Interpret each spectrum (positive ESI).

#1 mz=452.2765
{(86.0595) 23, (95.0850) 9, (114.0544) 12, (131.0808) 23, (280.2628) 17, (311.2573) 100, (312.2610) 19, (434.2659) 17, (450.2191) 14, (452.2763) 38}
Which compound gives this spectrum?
Fragments are those of a lysophosphatidylethanolamine. Mass fits LPE 16:1, C21H42NO7P, as [M+H]+. Eluted at 12.0 min.
Peak assignments: m/z 86.0595 C4H8NO+ | m/z 95.0850 C7H11+ | m/z 114.0544 C5H8NO2+ | m/z 280.2628 C18H34NO+ | m/z 311.2573 C19H35O3+ | m/z 434.2659 C21H41NO6P+ | m/z 452.2763 C21H43NO7P+ precursor

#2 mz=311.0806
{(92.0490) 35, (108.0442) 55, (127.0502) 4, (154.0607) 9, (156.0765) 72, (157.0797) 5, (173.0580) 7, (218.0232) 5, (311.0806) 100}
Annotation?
C12H14N4O4S, seen as [M+H]+. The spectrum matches Sulfadimethoxine, COc1cc(NS(=O)(=O)c2ccc(N)cc2)nc(OC)n1 (MSI level 2). A positional isomer or stereoisomer could give the same spectrum. Eluted at 7.1 min.
Peak assignments: m/z 92.0490 C6H6N+ | m/z 108.0442 C6H6NO+ | m/z 127.0502 C5H7N2O2+ | m/z 154.0607 C6H8N3O2+ | m/z 156.0765 C6H10N3O2+ | m/z 173.0580 C9H7N3O+• | m/z 218.0232 C6H8N3O4S+ | m/z 311.0806 C12H15N4O4S+ precursor

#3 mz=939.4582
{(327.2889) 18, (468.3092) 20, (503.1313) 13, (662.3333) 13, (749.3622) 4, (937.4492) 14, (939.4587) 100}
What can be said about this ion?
Unknown. Eluted at 13.1 min.

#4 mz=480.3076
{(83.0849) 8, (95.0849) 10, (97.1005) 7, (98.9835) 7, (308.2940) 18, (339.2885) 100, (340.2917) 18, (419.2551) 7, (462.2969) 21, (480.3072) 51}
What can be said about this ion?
[M+H]+ of LPE 18:1, C23H46NO7P (rule-based lipid annotation). Double-bond position and branching are not determined. Eluted at 12.9 min.
Peak assignments: m/z 83.0849 C6H11+ | m/z 95.0849 C7H11+ | m/z 97.1005 C7H13+ | m/z 98.9835 H4O4P+ | m/z 308.2940 C20H38NO+ | m/z 339.2885 C21H39O3+ | m/z 419.2551 C21H40O6P+ | m/z 462.2969 C23H45NO6P+ | m/z 480.3072 C23H47NO7P+ precursor

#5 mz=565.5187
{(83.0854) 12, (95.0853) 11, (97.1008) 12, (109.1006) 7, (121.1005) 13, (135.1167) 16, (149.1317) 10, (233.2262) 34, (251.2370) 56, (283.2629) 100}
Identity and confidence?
The ion is C36H69O4+. Eluted at 18.7 min.
Peak assignments: m/z 83.0854 C6H11+ | m/z 95.0853 C7H11+ | m/z 97.1008 C7H13+ | m/z 109.1006 C8H13+ | m/z 121.1005 C9H13+ | m/z 135.1167 C10H15+ | m/z 149.1317 C11H17+ | m/z 233.2262 C17H29+ | m/z 251.2370 C17H31O+ | m/z 283.2629 C18H35O2+

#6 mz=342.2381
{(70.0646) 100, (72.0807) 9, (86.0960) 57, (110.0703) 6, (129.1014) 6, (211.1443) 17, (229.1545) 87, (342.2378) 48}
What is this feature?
[M+H]+ of C17H31N3O4: diprotin A, CCC(C)C(N)C(=O)N1CCCC1C(=O)NC(C(=O)O)C(C)CC, or an isomer much like it. Eluted at 5.5 min.
Peak assignments: m/z 70.0646 C4H8N+ | m/z 72.0807 C4H10N+ | m/z 86.0960 C5H12N+ | m/z 110.0703 C5H8N3+ | m/z 129.1014 C6H13N2O+ | m/z 211.1443 C11H19N2O2+ | m/z 229.1545 C11H21N2O3+ | m/z 342.2378 C17H32N3O4+ precursor
Ranked candidates for C17H31N3O4 [M+H]+: diprotin A, CCC(C)C(N)C(=O)N1CCCC1C(=O)NC(C(=O)O)C(C)CC: 15% | Leu-Pro-Ile, CCC(C)C(NC(=O)C1CCCN1C(=O)C(N)CC(C)C)C(=O)O: 4% | Ile-Pro-Leu, CCC(C)C(N)C(=O)N1CCCC1C(=O)NC(CC(C)C)C(=O)O: 4% | something else: 77%

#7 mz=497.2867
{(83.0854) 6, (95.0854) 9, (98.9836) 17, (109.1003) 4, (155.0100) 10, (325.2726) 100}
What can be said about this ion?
Ion C23H46O9P+, likely [M+H]+ of C23H45O9P; structure open. Likely class: Glycerophospholipids. Eluted at 12.2 min.
Peak assignments: m/z 83.0854 C6H11+ | m/z 95.0854 C7H11+ | m/z 98.9836 H4O4P+ | m/z 155.0100 C3H8O5P+ | m/z 325.2726 C20H37O3+

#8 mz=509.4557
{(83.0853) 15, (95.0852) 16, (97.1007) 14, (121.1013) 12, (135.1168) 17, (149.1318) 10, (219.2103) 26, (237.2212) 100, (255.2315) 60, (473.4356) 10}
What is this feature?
The ion is C32H61O4+. Eluted at 15.6 min.
Peak assignments: m/z 83.0853 C6H11+ | m/z 95.0852 C7H11+ | m/z 97.1007 C7H13+ | m/z 121.1013 C9H13+ | m/z 135.1168 C10H15+ | m/z 149.1318 C11H17+ | m/z 219.2103 C16H27+ | m/z 237.2212 C16H29O+ | m/z 255.2315 C16H31O2+ | m/z 473.4356 C32H57O2+

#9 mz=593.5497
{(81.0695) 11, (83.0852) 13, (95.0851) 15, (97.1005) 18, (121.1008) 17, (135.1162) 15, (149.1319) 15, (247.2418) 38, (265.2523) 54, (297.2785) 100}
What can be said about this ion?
The ion is C38H73O4+. Eluted at 19.3 min.
Peak assignments: m/z 81.0695 C6H9+ | m/z 83.0852 C6H11+ | m/z 95.0851 C7H11+ | m/z 97.1005 C7H13+ | m/z 121.1008 C9H13+ | m/z 135.1162 C10H15+ | m/z 149.1319 C11H17+ | m/z 247.2418 C18H31+ | m/z 265.2523 C18H33O+ | m/z 297.2785 C19H37O2+

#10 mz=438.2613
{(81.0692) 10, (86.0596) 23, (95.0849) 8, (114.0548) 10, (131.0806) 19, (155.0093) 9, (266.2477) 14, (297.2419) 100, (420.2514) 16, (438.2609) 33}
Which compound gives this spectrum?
Lipid: LPE 15:1 (C20H40NO7P, [M+H]+). Eluted at 11.3 min.
Peak assignments: m/z 81.0692 C6H9+ | m/z 86.0596 C4H8NO+ | m/z 95.0849 C7H11+ | m/z 114.0548 C5H8NO2+ | m/z 155.0093 C3H8O5P+ | m/z 266.2477 C17H32NO+ | m/z 297.2419 C18H33O3+ | m/z 420.2514 C20H39NO6P+ | m/z 438.2609 C20H41NO7P+ precursor

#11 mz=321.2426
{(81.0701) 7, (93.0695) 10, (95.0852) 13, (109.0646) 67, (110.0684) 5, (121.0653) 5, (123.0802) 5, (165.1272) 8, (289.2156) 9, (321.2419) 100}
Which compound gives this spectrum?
Ion C20H33O3+, likely [M+H]+ of C20H32O3; structure open. Eluted at 16.7 min.
Peak assignments: m/z 81.0701 C6H9+ | m/z 93.0695 C7H9+ | m/z 95.0852 C7H11+ | m/z 109.0646 C7H9O+ | m/z 121.0653 C8H9O+ | m/z 123.0802 C8H11O+ | m/z 165.1272 C11H17O+ | m/z 289.2156 C19H29O2+ | m/z 321.2419 C20H33O3+ precursor

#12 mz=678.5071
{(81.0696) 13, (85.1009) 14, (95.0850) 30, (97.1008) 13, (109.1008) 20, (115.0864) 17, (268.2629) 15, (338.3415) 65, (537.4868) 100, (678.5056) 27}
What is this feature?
Fragments are those of a phosphatidylethanolamine. Mass fits PE 31:0, C36H72NO8P, as [M+H]+. Sum composition; the individual chains are not resolved. Eluted at 19.1 min.
Peak assignments: m/z 81.0696 C6H9+ | m/z 85.1009 C6H13+ | m/z 95.0850 C7H11+ | m/z 97.1008 C7H13+ | m/z 109.1008 C8H13+ | m/z 268.2629 C17H34NO+ | m/z 338.3415 C22H44NO+ | m/z 537.4868 C34H65O4+ | m/z 678.5056 C36H73NO8P+ precursor

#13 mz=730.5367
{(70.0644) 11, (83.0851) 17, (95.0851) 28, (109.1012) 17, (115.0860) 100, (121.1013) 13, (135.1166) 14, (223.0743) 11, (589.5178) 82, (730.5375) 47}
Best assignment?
[M+H]+ of PE 35:2, C40H76NO8P (rule-based lipid annotation). Sum composition; the individual chains are not resolved. Eluted at 20.4 min.
Peak assignments: m/z 70.0644 C4H8N+ | m/z 83.0851 C6H11+ | m/z 95.0851 C7H11+ | m/z 109.1012 C8H13+ | m/z 121.1013 C9H13+ | m/z 135.1166 C10H15+ | m/z 223.0743 C15H11O2+ | m/z 589.5178 C38H69O4+ | m/z 730.5375 C40H77NO8P+ precursor

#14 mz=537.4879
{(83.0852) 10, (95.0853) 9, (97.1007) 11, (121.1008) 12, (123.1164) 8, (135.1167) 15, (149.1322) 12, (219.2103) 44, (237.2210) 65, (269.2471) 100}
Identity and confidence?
The ion is C34H65O4+. Eluted at 18.0 min.
Peak assignments: m/z 83.0852 C6H11+ | m/z 95.0853 C7H11+ | m/z 97.1007 C7H13+ | m/z 121.1008 C9H13+ | m/z 123.1164 C9H15+ | m/z 135.1167 C10H15+ | m/z 149.1322 C11H17+ | m/z 219.2103 C16H27+ | m/z 237.2210 C16H29O+ | m/z 269.2471 C17H33O2+

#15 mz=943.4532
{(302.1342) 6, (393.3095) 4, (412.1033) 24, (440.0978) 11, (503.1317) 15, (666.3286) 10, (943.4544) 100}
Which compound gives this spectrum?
Unassigned. Eluted at 12.4 min.

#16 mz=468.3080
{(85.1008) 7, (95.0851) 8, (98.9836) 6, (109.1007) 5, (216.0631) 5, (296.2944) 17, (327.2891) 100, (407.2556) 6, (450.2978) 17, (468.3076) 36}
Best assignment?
Fragments are those of a lysophosphatidylethanolamine. Mass fits LPE 17:0, C22H46NO7P, as [M+H]+. The spectrum gives chain length, not branching or attachment site. Eluted at 13.2 min.
Peak assignments: m/z 85.1008 C6H13+ | m/z 95.0851 C7H11+ | m/z 98.9836 H4O4P+ | m/z 109.1007 C8H13+ | m/z 216.0631 C5H15NO6P+ | m/z 296.2944 C19H38NO+ | m/z 327.2891 C20H39O3+ | m/z 407.2556 C20H40O6P+ | m/z 450.2978 C22H45NO6P+ | m/z 468.3076 C22H47NO7P+ precursor

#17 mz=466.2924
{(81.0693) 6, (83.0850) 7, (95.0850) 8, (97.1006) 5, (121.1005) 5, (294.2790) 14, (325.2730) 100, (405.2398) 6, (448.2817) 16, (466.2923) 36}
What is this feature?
Level 3: LPE 17:1 | C22H44NO7P | [M+H]+. Eluted at 12.4 min.
Peak assignments: m/z 81.0693 C6H9+ | m/z 83.0850 C6H11+ | m/z 95.0850 C7H11+ | m/z 97.1006 C7H13+ | m/z 121.1005 C9H13+ | m/z 294.2790 C19H36NO+ | m/z 325.2730 C20H37O3+ | m/z 405.2398 C20H38O6P+ | m/z 448.2817 C22H43NO6P+ | m/z 466.2923 C22H45NO7P+ precursor

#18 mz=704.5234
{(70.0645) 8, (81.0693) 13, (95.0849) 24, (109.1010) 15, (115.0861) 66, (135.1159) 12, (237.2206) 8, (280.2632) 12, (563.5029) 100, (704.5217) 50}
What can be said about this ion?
[M+H]+ of PE 33:1, C38H74NO8P (rule-based lipid annotation). Sum composition; the individual chains are not resolved. Eluted at 21.0 min.
Peak assignments: m/z 70.0645 C4H8N+ | m/z 81.0693 C6H9+ | m/z 95.0849 C7H11+ | m/z 109.1010 C8H13+ | m/z 135.1159 C10H15+ | m/z 237.2206 C16H29O+ | m/z 280.2632 C18H34NO+ | m/z 563.5029 C36H67O4+ | m/z 704.5217 C38H75NO8P+ precursor

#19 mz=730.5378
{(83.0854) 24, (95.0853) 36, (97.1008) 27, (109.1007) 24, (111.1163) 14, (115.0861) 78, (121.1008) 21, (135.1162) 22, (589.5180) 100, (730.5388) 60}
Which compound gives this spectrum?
[M+H]+ of PE 35:2, C40H76NO8P (rule-based lipid annotation). Sum composition; the individual chains are not resolved. Eluted at 19.7 min.
Peak assignments: m/z 83.0854 C6H11+ | m/z 95.0853 C7H11+ | m/z 97.1008 C7H13+ | m/z 109.1007 C8H13+ | m/z 111.1163 C8H15+ | m/z 121.1008 C9H13+ | m/z 135.1162 C10H15+ | m/z 589.5180 C38H69O4+ | m/z 730.5388 C40H77NO8P+ precursor

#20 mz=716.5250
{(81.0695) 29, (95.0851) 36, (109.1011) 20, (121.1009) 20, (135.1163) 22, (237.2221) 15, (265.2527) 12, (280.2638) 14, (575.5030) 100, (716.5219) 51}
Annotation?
Lipid: PE 34:2 (C39H74NO8P, [M+H]+). Sum composition; the individual chains are not resolved. Eluted at 16.1 min.
Peak assignments: m/z 81.0695 C6H9+ | m/z 95.0851 C7H11+ | m/z 109.1011 C8H13+ | m/z 121.1009 C9H13+ | m/z 135.1163 C10H15+ | m/z 265.2527 C18H33O+ | m/z 280.2638 C18H34NO+ | m/z 575.5030 C37H67O4+ | m/z 716.5219 C39H75NO8P+ precursor

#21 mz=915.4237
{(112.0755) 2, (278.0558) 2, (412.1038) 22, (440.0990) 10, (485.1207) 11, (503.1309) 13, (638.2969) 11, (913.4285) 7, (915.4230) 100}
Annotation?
Not annotated. Eluted at 11.2 min.

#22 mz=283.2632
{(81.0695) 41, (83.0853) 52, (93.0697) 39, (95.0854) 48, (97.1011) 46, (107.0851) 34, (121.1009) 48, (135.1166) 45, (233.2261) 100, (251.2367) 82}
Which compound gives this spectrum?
The ion is C18H35O2+. Likely class: Fatty Acyls. Eluted at 18.7 min.
Peak assignments: m/z 81.0695 C6H9+ | m/z 83.0853 C6H11+ | m/z 93.0697 C7H9+ | m/z 95.0854 C7H11+ | m/z 97.1011 C7H13+ | m/z 107.0851 C8H11+ | m/z 121.1009 C9H13+ | m/z 135.1166 C10H15+ | m/z 233.2261 C17H29+ | m/z 251.2367 C17H31O+

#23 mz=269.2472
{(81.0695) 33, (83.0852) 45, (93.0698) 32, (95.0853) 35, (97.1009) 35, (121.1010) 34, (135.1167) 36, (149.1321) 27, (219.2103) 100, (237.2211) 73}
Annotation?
The ion is C17H33O2+. Possibly formed in the source. Eluted at 18.0 min.
Peak assignments: m/z 81.0695 C6H9+ | m/z 83.0852 C6H11+ | m/z 93.0698 C7H9+ | m/z 95.0853 C7H11+ | m/z 97.1009 C7H13+ | m/z 121.1010 C9H13+ | m/z 135.1167 C10H15+ | m/z 219.2103 C16H27+ | m/z 237.2211 C16H29O+

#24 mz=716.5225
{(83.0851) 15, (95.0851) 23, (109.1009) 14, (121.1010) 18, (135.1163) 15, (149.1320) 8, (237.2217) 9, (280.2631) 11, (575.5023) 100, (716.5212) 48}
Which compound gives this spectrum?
Fragments are those of a phosphatidylethanolamine. Mass fits PE 34:2, C39H74NO8P, as [M+H]+. Eluted at 15.6 min.
Peak assignments: m/z 83.0851 C6H11+ | m/z 95.0851 C7H11+ | m/z 109.1009 C8H13+ | m/z 121.1010 C9H13+ | m/z 135.1163 C10H15+ | m/z 149.1320 C11H17+ | m/z 237.2217 C16H29O+ | m/z 280.2631 C18H34NO+ | m/z 575.5023 C37H67O4+ | m/z 716.5212 C39H75NO8P+ precursor

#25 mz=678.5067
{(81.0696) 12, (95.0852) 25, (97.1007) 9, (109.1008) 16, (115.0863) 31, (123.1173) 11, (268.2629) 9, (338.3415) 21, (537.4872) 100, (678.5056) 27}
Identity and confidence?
Lipid: PE 31:0 (C36H72NO8P, [M+H]+). Sum composition; the individual chains are not resolved. Eluted at 18.0 min.
Peak assignments: m/z 81.0696 C6H9+ | m/z 95.0852 C7H11+ | m/z 97.1007 C7H13+ | m/z 109.1008 C8H13+ | m/z 123.1173 C9H15+ | m/z 268.2629 C17H34NO+ | m/z 338.3415 C22H44NO+ | m/z 537.4872 C34H65O4+ | m/z 678.5056 C36H73NO8P+ precursor

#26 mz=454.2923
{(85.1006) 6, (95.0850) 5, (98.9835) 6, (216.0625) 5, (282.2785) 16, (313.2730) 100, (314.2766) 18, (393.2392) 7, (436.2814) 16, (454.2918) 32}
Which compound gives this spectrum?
lysophosphatidylethanolamine; LPE 16:0; C21H44NO7P; [M+H]+. Eluted at 12.6 min.
Peak assignments: m/z 85.1006 C6H13+ | m/z 95.0850 C7H11+ | m/z 98.9835 H4O4P+ | m/z 216.0625 C5H15NO6P+ | m/z 282.2785 C18H36NO+ | m/z 313.2730 C19H37O3+ | m/z 393.2392 C19H38O6P+ | m/z 436.2814 C21H43NO6P+ | m/z 454.2918 C21H45NO7P+ precursor

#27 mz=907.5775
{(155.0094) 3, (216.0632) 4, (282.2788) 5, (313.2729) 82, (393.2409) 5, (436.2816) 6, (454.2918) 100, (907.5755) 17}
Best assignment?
The ion is C42H89N2O14P2+. Likely class: Glycerophospholipids. Eluted at 12.6 min.
Peak assignments: m/z 216.0632 C5H15NO6P+ | m/z 282.2788 C18H36NO+ | m/z 313.2729 C19H37O3+ | m/z 907.5755 C42H89N2O14P2+ precursor

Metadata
Sample origin: Vibrio
Mass spectrometer: impact II
Preparation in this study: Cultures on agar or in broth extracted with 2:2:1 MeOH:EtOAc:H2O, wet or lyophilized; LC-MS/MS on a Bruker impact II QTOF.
Extract: Wet
Strain: Of-T6-21
Medium: agar
Project: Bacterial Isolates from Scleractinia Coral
